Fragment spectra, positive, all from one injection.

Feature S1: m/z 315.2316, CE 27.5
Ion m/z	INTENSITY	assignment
93.0704	7	C7H9+
95.0862	11	C7H11+
105.0702	8	C8H9+
107.0861	13	C8H11+
109.1016	9	C8H13+
119.0860	6	C9H11+
121.1013	27	C9H13+
131.0856	5	C10H11+
133.1014	16	C10H13+
143.0857	6	C11H11+
145.1015	11	C11H13+
147.1169	27	C11H15+
159.1170	14	C12H15+
161.1328	7	C12H17+
171.1171	6	C13H15+
173.1326	8	C13H17+
185.1322	9	C14H17+
199.1482	18	C15H19+
213.1638	7	C16H21+
255.2105	100	C19H27+ (C2H4O2 lost)
283.2066	13	C20H27O+ (CH4O lost)
315.2316	51	precursor
Identity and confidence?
Ion formula C21H31O2+; adduct and structure open. Estimated probability 1.00.

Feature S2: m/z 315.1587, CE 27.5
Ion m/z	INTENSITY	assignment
69.0707	67	C5H9+
81.0704	5	C6H9+
88.9590	3
95.0861	3
137.9622	4
157.1012	7	C12H13+
185.0962	51	C13H13O+
200.0830	4
201.0909	6	C13H13O2+
207.9803	3
213.0908	84	C14H13O2+
215.1063	5	C14H15O2+
229.0857	16	C14H13O3+ (C5H10O lost)
231.1019	18	C14H15O3+ (C5H8O lost)
240.1138	5
241.0863	36	C15H13O3+ (C4H10O lost)
247.0956	4
259.0957	34	C15H15O4+ (C4H8 lost)
269.1533	64	C18H21O2+ (CH2O2 lost)
269.2661	16
297.1485	12	C19H21O3+ (H2O lost)
315.1589	100	precursor
Identity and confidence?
Ion formula C19H23O4+; adduct and structure open. Estimated probability 1.00.

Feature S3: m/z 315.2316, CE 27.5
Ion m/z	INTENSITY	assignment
81.0705	9	C6H9+
85.0654	12	C5H9O+
93.0704	13	C7H9+
95.0859	13	C7H11+
105.0704	12	C8H9+
107.0861	17	C8H11+
119.0857	10	C9H11+
121.1011	11	C9H13+
133.1012	12	C10H13+
145.1011	32	C11H13+
147.1169	10	C11H15+
157.1012	10	C12H13+
159.1166	23	C12H15+
171.1165	10	C13H15+
197.1326	10	C15H17+
213.1635	14	C16H21+
223.1479	9
227.1788	12
253.1944	12	C19H25+ (C2H6O2 lost)
279.2105	18	C21H27+ (2 H2O lost)
297.2212	100	C21H29O+ (H2O lost)
315.2317	95	precursor
Best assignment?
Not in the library, but it fragments like pregnenolone (CC(=O)C1CCC2C3CC=C4CC(O)CCC4(C)C3CCC12C) offset by -2.0157 = -H2. (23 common, 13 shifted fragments) Ion C21H31O2+, neutral C21H30O2. Likely change: two fewer hydrogens (one more ring or double bond). The scaffold is a hypothesis.

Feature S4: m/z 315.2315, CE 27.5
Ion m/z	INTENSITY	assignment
81.0706	9	C6H9+
85.0654	11	C5H9O+
93.0704	12	C7H9+
95.0861	11	C7H11+
105.0706	12	C8H9+
107.0859	17	C8H11+
109.1016	9	C8H13+
121.1011	9	C9H13+
131.0854	9	C10H11+
133.1014	12	C10H13+
145.1013	21	C11H13+
147.1169	17	C11H15+
157.1008	9	C12H13+
159.1169	23	C12H15+
173.1327	10	C13H17+
197.1322	9	C15H17+
213.1635	12	C16H21+
223.1484	9
253.1949	11	C19H25+ (C2H6O2 lost)
279.2109	13	C21H27+ (2 H2O lost)
297.2212	69	C21H29O+ (H2O lost)
315.2318	100	precursor
What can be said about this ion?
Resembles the [M+H]+ spectrum of pregnenolone (CC(=O)C1CCC2C3CC=C4CC(O)CCC4(C)C3CCC12C, m/z 317.2475); the precursor differs by -H2. (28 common, 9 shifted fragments) Ion C21H31O2+, neutral C21H30O2. Likely change: two fewer hydrogens (one more ring or double bond). The scaffold is a hypothesis.

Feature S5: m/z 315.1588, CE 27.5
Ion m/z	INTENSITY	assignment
69.0707	53	C5H9+
131.0856	3	C10H11+
157.1011	8	C12H13+
169.1016	2
185.0961	46	C13H13O+
187.0759	7	C12H11O2+
187.1114	4	C13H15O+
200.0831	9	C13H12O2+•
201.0916	9	C13H13O2+
209.0964	3
213.0910	70	C14H13O2+
215.1067	3	C14H15O2+
228.0770	2
229.0861	13	C14H13O3+ (C5H10O lost)
231.1013	22	C14H15O3+ (C5H8O lost)
240.1154	3
241.0856	37	C15H13O3+ (C4H10O lost)
255.1381	2
259.0963	30	C15H15O4+ (C4H8 lost)
269.1540	53	C18H21O2+ (CH2O2 lost)
297.1484	14	C19H21O3+ (H2O lost)
315.1590	100	precursor
What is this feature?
Ion formula C19H23O4+; adduct and structure open. Estimated probability 1.00.

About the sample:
Species named by the depositors: Coptis chinensis
Acquired on: Q Exactive
Dataset: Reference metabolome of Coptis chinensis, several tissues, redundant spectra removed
